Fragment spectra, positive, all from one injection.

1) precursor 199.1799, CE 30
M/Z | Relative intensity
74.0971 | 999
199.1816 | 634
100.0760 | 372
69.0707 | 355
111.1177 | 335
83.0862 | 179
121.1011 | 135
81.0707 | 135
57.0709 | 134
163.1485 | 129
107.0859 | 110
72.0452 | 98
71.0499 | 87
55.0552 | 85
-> Likely formula C11H22N2O ([M+H]+, ion C11H23N2O+). Class: Organic carbonic acids and derivatives. RT 25.6 min.
Structure candidates for C11H22N2O [M+H]+, most likely first: 3-cyclohexyl-1,1-diethylurea, CCN(CC)C(=O)NC1CCCCC1 0.27; other 0.73
Peak formulas, by exact mass: 199.1816 = C11H23N2O+ (precursor); 121.1011 = C9H13+ (loss of C2H10N2O); 111.1177 = C8H15+ (loss of C3H8N2O); 107.0859 = C8H11+ (loss of C3H12N2O); 100.0760 = C5H10NO+ (loss of C6H13N); 83.0862 = C6H11+; 81.0707 = C6H9+; 74.0971 = C4H12N+; 72.0452 = C3H6NO+; 71.0499 = C4H7O+; 69.0707 = C5H9+; 57.0709 = C4H9+; 55.0552 = C4H7+

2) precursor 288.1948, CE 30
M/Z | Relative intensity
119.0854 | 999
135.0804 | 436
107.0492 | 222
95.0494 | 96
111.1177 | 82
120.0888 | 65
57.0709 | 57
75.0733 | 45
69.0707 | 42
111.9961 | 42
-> The ion is C18H26NO2+. RT 25.6 min.
Peak formulas, by exact mass: 135.0804 = C9H11O+; 119.0854 = C9H11+; 111.1177 = C8H15+; 107.0492 = C7H7O+; 95.0494 = C6H7O+; 69.0707 = C5H9+; 57.0709 = C4H9+

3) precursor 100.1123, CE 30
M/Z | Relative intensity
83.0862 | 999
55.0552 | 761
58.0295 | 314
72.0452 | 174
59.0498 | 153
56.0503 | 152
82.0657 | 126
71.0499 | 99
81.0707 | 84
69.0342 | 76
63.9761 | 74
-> Likely formula C6H13N ([M+H]+, ion C6H14N+). RT 25.6 min.
Structure candidates for C6H13N [M+H]+, most likely first: Cyclohexylamine, NC1CCCCC1 0.43; other 0.57
Peak formulas, by exact mass: 83.0862 = C6H11+ (loss of NH3); 56.0503 = C3H6N+ (loss of C3H8); 55.0552 = C4H7+ (loss of C2H7N)

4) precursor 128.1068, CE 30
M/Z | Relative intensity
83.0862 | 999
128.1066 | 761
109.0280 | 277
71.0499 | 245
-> The ion is C7H14NO+. RT 25.6 min.
Peak formulas, by exact mass: 128.1066 = C7H14NO+ (precursor); 83.0862 = C6H11+ (loss of CH3NO); 71.0499 = C4H7O+ (loss of C3H7N)

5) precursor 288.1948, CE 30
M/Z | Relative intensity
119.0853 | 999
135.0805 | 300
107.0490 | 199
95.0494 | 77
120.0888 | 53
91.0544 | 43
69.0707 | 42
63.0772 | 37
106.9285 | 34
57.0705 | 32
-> Likely formula C18H22O2 ([M+NH4]+, ion C18H26NO2+). Class: Benzene and substituted derivatives. RT 25.8 min.
Structure candidates for C18H22O2 [M+NH4]+, most likely first: Dicumyl peroxide, CC(C)(OOC(C)(C)c1ccccc1)c1ccccc1 0.10; other 0.90
Peak formulas, by exact mass: 135.0805 = C9H11O+; 119.0853 = C9H11+; 107.0490 = C7H7O+; 95.0494 = C6H7O+; 91.0544 = C7H7+; 69.0707 = C5H9+

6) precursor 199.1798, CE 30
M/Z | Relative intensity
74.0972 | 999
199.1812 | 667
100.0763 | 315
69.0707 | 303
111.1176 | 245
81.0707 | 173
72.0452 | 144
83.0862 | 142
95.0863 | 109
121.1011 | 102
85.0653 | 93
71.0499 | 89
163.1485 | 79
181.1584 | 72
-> Likely formula C11H22N2O ([M+H]+, ion C11H23N2O+). Class: Organic carbonic acids and derivatives. RT 25.8 min.
Structure candidates for C11H22N2O [M+H]+, most likely first: 3-cyclohexyl-1,1-diethylurea, CCN(CC)C(=O)NC1CCCCC1 0.26; other 0.74
Peak formulas, by exact mass: 199.1812 = C11H23N2O+ (precursor); 121.1011 = C9H13+ (loss of C2H10N2O); 111.1176 = C8H15+ (loss of C3H8N2O); 100.0763 = C5H10NO+ (loss of C6H13N); 95.0863 = C7H11+; 85.0653 = C5H9O+; 83.0862 = C6H11+; 81.0707 = C6H9+; 74.0972 = C4H12N+; 72.0452 = C3H6NO+; 71.0499 = C4H7O+; 69.0707 = C5H9+

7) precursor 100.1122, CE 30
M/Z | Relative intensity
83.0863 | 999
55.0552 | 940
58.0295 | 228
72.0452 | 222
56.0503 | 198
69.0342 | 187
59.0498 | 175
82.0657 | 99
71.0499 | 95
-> Likely formula C6H13N ([M+H]+, ion C6H14N+). RT 25.9 min.
Structure candidates for C6H13N [M+H]+, most likely first: Cyclohexylamine, NC1CCCCC1 0.43; other 0.57
Peak formulas, by exact mass: 83.0863 = C6H11+ (loss of NH3); 56.0503 = C3H6N+ (loss of C3H8); 55.0552 = C4H7+ (loss of C2H7N)

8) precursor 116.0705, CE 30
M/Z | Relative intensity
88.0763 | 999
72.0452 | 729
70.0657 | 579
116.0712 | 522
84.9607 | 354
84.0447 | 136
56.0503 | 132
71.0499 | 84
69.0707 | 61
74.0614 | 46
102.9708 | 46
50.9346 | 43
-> Likely formula C5H9NO2 ([M+H]+, ion C5H10NO2+). RT 25.9 min.
Peak formulas, by exact mass: 116.0712 = C5H10NO2+ (precursor); 88.0763 = C4H10NO+ (loss of CO); 84.0447 = C4H6NO+ (loss of CH4O); 72.0452 = C3H6NO+ (loss of C2H4O); 71.0499 = C4H7O+ (loss of CH3NO); 70.0657 = C4H8N+ (loss of CH2O2); 56.0503 = C3H6N+ (loss of C2H4O2)

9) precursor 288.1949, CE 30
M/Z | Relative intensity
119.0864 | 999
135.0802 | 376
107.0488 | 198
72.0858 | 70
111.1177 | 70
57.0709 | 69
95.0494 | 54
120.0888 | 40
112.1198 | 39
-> Likely formula C18H22O2 ([M+NH4]+, ion C18H26NO2+). Class: Benzene and substituted derivatives. RT 26.0 min.
Structure candidates for C18H22O2 [M+NH4]+, most likely first: Dicumyl peroxide, CC(C)(OOC(C)(C)c1ccccc1)c1ccccc1 0.10; other 0.90
Peak formulas, by exact mass: 135.0802 = C9H11O+; 119.0864 = C9H11+; 111.1177 = C8H15+; 107.0488 = C7H7O+; 95.0494 = C6H7O+; 57.0709 = C4H9+

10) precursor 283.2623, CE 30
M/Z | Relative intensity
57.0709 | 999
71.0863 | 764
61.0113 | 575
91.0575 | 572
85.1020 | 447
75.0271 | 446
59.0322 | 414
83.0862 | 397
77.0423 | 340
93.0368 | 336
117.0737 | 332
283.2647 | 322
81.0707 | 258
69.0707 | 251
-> The ion is C18H35O2+. RT 26.0 min.
Peak formulas, by exact mass: 283.2647 = C18H35O2+ (precursor); 85.1020 = C6H13+; 83.0862 = C6H11+; 81.0707 = C6H9+; 71.0863 = C5H11+; 69.0707 = C5H9+; 57.0709 = C4H9+

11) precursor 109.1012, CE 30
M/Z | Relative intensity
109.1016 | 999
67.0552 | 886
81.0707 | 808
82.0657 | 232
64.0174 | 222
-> The ion is C8H13+. RT 26.0 min.
Peak formulas, by exact mass: 109.1016 = C8H13+ (precursor); 81.0707 = C6H9+ (loss of C2H4); 67.0552 = C5H7+ (loss of C3H6)

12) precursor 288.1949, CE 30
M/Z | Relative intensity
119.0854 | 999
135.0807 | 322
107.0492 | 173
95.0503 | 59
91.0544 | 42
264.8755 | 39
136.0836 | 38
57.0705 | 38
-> The ion is C18H26NO2+. Class: Benzene and substituted derivatives. RT 26.1 min.
Peak formulas, by exact mass: 135.0807 = C9H11O+; 119.0854 = C9H11+; 107.0492 = C7H7O+; 95.0503 = C6H7O+; 91.0544 = C7H7+

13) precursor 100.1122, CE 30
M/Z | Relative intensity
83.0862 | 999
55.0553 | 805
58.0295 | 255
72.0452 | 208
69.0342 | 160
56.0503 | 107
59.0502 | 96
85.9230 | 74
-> Likely formula C6H13N ([M+H]+, ion C6H14N+). RT 26.1 min.
Structure candidates for C6H13N [M+H]+, most likely first: Cyclohexylamine, NC1CCCCC1 0.43; other 0.57
Peak formulas, by exact mass: 83.0862 = C6H11+ (loss of NH3); 56.0503 = C3H6N+ (loss of C3H8); 55.0553 = C4H7+ (loss of C2H7N)

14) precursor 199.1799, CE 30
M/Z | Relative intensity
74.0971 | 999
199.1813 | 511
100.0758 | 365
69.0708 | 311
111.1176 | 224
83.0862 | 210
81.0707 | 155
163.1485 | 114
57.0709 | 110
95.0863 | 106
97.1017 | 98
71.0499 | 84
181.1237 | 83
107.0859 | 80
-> Likely formula C11H22N2O ([M+H]+, ion C11H23N2O+). Class: Organic carbonic acids and derivatives. RT 26.2 min.
Structure candidates for C11H22N2O [M+H]+, most likely first: 3-cyclohexyl-1,1-diethylurea, CCN(CC)C(=O)NC1CCCCC1 0.27; other 0.73
Peak formulas, by exact mass: 199.1813 = C11H23N2O+ (precursor); 111.1176 = C8H15+ (loss of C3H8N2O); 107.0859 = C8H11+ (loss of C3H12N2O); 100.0758 = C5H10NO+ (loss of C6H13N); 97.1017 = C7H13+; 95.0863 = C7H11+; 83.0862 = C6H11+; 81.0707 = C6H9+; 74.0971 = C4H12N+; 71.0499 = C4H7O+; 69.0708 = C5H9+; 57.0709 = C4H9+

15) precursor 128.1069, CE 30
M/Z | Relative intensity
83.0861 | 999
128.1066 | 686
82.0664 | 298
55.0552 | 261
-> The ion is C7H14NO+. RT 26.2 min.
Structure candidates for C7H13NO [M+H]+, most likely first: N-Cyclohexylformamide, O=CNC1CCCCC1 0.21; other 0.79
Peak formulas, by exact mass: 128.1066 = C7H14NO+ (precursor); 83.0861 = C6H11+ (loss of CH3NO); 82.0664 = C5H8N+ (loss of C2H6O); 55.0552 = C4H7+ (loss of C3H7NO)

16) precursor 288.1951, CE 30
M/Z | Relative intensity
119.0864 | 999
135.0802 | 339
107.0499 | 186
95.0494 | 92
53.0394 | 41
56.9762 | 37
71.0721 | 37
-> Likely formula C18H22O2 ([M+NH4]+, ion C18H26NO2+). RT 26.3 min.
Structure candidates for C18H22O2 [M+NH4]+, most likely first: Dicumyl peroxide, CC(C)(OOC(C)(C)c1ccccc1)c1ccccc1 0.10; other 0.90
Peak formulas, by exact mass: 135.0802 = C9H11O+; 119.0864 = C9H11+; 107.0499 = C7H7O+; 95.0494 = C6H7O+; 53.0394 = C4H5+

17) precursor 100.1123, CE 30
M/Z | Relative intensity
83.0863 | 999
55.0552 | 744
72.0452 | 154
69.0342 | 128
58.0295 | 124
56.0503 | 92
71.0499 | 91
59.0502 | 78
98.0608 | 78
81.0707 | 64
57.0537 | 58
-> The ion is C6H14N+. RT 26.3 min.
Peak formulas, by exact mass: 83.0863 = C6H11+ (loss of NH3); 56.0503 = C3H6N+ (loss of C3H8); 55.0552 = C4H7+ (loss of C2H7N)

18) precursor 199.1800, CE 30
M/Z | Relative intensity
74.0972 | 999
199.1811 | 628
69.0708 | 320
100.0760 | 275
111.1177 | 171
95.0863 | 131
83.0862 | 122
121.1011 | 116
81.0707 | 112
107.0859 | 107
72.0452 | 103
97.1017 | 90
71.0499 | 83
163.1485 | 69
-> Likely formula C11H22N2O ([M+H]+, ion C11H23N2O+). Class: Organic carbonic acids and derivatives. RT 26.4 min.
Structure candidates for C11H22N2O [M+H]+, most likely first: 3-cyclohexyl-1,1-diethylurea, CCN(CC)C(=O)NC1CCCCC1 0.26; other 0.74
Peak formulas, by exact mass: 199.1811 = C11H23N2O+ (precursor); 121.1011 = C9H13+ (loss of C2H10N2O); 111.1177 = C8H15+ (loss of C3H8N2O); 107.0859 = C8H11+ (loss of C3H12N2O); 100.0760 = C5H10NO+ (loss of C6H13N); 97.1017 = C7H13+; 95.0863 = C7H11+; 83.0862 = C6H11+; 81.0707 = C6H9+; 74.0972 = C4H12N+; 72.0452 = C3H6NO+; 71.0499 = C4H7O+; 69.0708 = C5H9+

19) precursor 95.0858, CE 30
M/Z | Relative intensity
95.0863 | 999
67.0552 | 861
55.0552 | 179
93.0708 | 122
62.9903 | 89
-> The ion is C7H11+. RT 26.4 min.
Peak formulas, by exact mass: 95.0863 = C7H11+ (precursor); 67.0552 = C5H7+ (loss of C2H4); 55.0552 = C4H7+ (loss of C3H4)

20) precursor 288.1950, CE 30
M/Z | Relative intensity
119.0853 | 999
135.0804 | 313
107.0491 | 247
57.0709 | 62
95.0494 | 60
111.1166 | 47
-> Likely formula C18H22O2 ([M+NH4]+, ion C18H26NO2+). RT 26.5 min.
Structure candidates for C18H22O2 [M+NH4]+, most likely first: Dicumyl peroxide, CC(C)(OOC(C)(C)c1ccccc1)c1ccccc1 0.10; other 0.90
Peak formulas, by exact mass: 135.0804 = C9H11O+; 119.0853 = C9H11+; 111.1166 = C8H15+; 107.0491 = C7H7O+; 95.0494 = C6H7O+; 57.0709 = C4H9+

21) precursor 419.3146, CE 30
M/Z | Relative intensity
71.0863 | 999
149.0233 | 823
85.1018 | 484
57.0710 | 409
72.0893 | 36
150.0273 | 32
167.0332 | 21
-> Level 4: C26H42O4 | [M+H]+. RT 26.5 min.
Peak formulas, by exact mass: 149.0233 = C8H5O3+; 85.1018 = C6H13+; 71.0863 = C5H11+; 57.0710 = C4H9+

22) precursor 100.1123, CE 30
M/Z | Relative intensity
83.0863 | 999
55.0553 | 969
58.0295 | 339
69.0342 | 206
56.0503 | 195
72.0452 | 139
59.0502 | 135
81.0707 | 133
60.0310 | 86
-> Likely formula C6H13N ([M+H]+, ion C6H14N+). RT 26.5 min.
Structure candidates for C6H13N [M+H]+, most likely first: Cyclohexylamine, NC1CCCCC1 0.43; other 0.57
Peak formulas, by exact mass: 83.0863 = C6H11+ (loss of NH3); 56.0503 = C3H6N+ (loss of C3H8); 55.0553 = C4H7+ (loss of C2H7N)

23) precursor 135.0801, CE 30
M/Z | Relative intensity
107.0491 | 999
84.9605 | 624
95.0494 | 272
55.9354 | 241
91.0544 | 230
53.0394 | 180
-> The ion is C9H11O+. RT 26.5 min.
Peak formulas, by exact mass: 107.0491 = C7H7O+ (loss of C2H4); 95.0494 = C6H7O+ (loss of C3H4); 91.0544 = C7H7+ (loss of C2H4O); 53.0394 = C4H5+ (loss of C5H6O)

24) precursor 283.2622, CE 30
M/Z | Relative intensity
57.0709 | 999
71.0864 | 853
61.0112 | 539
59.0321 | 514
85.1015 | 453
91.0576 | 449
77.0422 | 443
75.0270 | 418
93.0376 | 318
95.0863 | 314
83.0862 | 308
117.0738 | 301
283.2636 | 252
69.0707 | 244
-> The ion is C18H35O2+. RT 26.6 min.
Peak formulas, by exact mass: 283.2636 = C18H35O2+ (precursor); 95.0863 = C7H11+; 85.1015 = C6H13+; 83.0862 = C6H11+; 71.0864 = C5H11+; 69.0707 = C5H9+; 57.0709 = C4H9+

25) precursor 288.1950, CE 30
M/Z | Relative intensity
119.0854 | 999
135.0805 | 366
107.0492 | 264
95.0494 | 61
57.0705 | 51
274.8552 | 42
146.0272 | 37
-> The ion is C18H26NO2+. Class: Benzene and substituted derivatives. RT 26.7 min.
Peak formulas, by exact mass: 135.0805 = C9H11O+; 119.0854 = C9H11+; 107.0492 = C7H7O+; 95.0494 = C6H7O+; 57.0705 = C4H9+

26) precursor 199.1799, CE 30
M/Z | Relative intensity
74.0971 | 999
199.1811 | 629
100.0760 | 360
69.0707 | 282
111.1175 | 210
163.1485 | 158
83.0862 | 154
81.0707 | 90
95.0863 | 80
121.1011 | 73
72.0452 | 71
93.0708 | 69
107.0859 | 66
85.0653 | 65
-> Likely formula C11H22N2O ([M+H]+, ion C11H23N2O+). Class: Organic carbonic acids and derivatives. RT 26.7 min.
Structure candidates for C11H22N2O [M+H]+, most likely first: 3-cyclohexyl-1,1-diethylurea, CCN(CC)C(=O)NC1CCCCC1 0.27; other 0.73
Peak formulas, by exact mass: 199.1811 = C11H23N2O+ (precursor); 121.1011 = C9H13+ (loss of C2H10N2O); 111.1175 = C8H15+ (loss of C3H8N2O); 107.0859 = C8H11+ (loss of C3H12N2O); 100.0760 = C5H10NO+ (loss of C6H13N); 95.0863 = C7H11+; 93.0708 = C7H9+; 85.0653 = C5H9O+; 83.0862 = C6H11+; 81.0707 = C6H9+; 74.0971 = C4H12N+; 72.0452 = C3H6NO+; 69.0707 = C5H9+

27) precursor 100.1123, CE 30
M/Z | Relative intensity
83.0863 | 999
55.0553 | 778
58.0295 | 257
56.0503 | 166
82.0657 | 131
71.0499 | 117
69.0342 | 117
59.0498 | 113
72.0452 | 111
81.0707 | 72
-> Likely formula C6H13N ([M+H]+, ion C6H14N+). RT 26.7 min.
Structure candidates for C6H13N [M+H]+, most likely first: Cyclohexylamine, NC1CCCCC1 0.43; other 0.57
Peak formulas, by exact mass: 83.0863 = C6H11+ (loss of NH3); 56.0503 = C3H6N+ (loss of C3H8); 55.0553 = C4H7+ (loss of C2H7N)

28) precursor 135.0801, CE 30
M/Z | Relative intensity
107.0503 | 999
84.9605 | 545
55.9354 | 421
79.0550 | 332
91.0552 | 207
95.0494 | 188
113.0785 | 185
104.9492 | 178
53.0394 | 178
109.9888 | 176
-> The ion is C9H11O+. RT 26.7 min.
Peak formulas, by exact mass: 107.0503 = C7H7O+ (loss of C2H4); 95.0494 = C6H7O+ (loss of C3H4); 91.0552 = C7H7+ (loss of C2H4O); 79.0550 = C6H7+ (loss of C3H4O); 53.0394 = C4H5+ (loss of C5H6O)

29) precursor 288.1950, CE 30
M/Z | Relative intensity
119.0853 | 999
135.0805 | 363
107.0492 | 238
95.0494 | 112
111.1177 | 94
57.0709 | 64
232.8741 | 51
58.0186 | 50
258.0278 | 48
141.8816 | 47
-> The ion is C18H26NO2+. RT 26.8 min.
Peak formulas, by exact mass: 135.0805 = C9H11O+; 119.0853 = C9H11+; 111.1177 = C8H15+; 107.0492 = C7H7O+; 95.0494 = C6H7O+; 57.0709 = C4H9+

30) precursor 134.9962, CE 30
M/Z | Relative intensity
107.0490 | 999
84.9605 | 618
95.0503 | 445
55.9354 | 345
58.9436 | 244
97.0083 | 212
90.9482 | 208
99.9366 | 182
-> No annotation. RT 26.9 min.

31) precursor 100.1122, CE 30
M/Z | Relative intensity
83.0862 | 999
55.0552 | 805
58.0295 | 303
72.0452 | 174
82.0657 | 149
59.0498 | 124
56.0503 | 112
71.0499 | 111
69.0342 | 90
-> The ion is C6H14N+. RT 26.9 min.
Peak formulas, by exact mass: 83.0862 = C6H11+ (loss of NH3); 56.0503 = C3H6N+ (loss of C3H8); 55.0552 = C4H7+ (loss of C2H7N)

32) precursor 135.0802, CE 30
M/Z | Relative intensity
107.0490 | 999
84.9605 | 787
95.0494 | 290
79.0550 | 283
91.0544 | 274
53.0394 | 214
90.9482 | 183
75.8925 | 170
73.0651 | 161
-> The ion is C9H11O+. RT 26.9 min.
Peak formulas, by exact mass: 107.0490 = C7H7O+ (loss of C2H4); 95.0494 = C6H7O+ (loss of C3H4); 91.0544 = C7H7+ (loss of C2H4O); 79.0550 = C6H7+ (loss of C3H4O); 53.0394 = C4H5+ (loss of C5H6O)

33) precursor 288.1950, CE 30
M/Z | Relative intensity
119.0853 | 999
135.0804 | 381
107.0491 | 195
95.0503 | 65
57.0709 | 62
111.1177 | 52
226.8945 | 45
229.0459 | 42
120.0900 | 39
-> Likely formula C18H22O2 ([M+NH4]+, ion C18H26NO2+). Class: Benzene and substituted derivatives. RT 27.0 min.
Structure candidates for C18H22O2 [M+NH4]+, most likely first: Dicumyl peroxide, CC(C)(OOC(C)(C)c1ccccc1)c1ccccc1 0.10; other 0.90
Peak formulas, by exact mass: 135.0804 = C9H11O+; 119.0853 = C9H11+; 111.1177 = C8H15+; 107.0491 = C7H7O+; 95.0503 = C6H7O+; 57.0709 = C4H9+

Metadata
Source: Homo sapiens
Mass spectrometer: Agilent 6545 QTOF
Extract: 80% methanol
Genotype: KDM2B knockdown (shKDM2B)
Strain: MDA-MB-231
Material: breast cancer cells
Sample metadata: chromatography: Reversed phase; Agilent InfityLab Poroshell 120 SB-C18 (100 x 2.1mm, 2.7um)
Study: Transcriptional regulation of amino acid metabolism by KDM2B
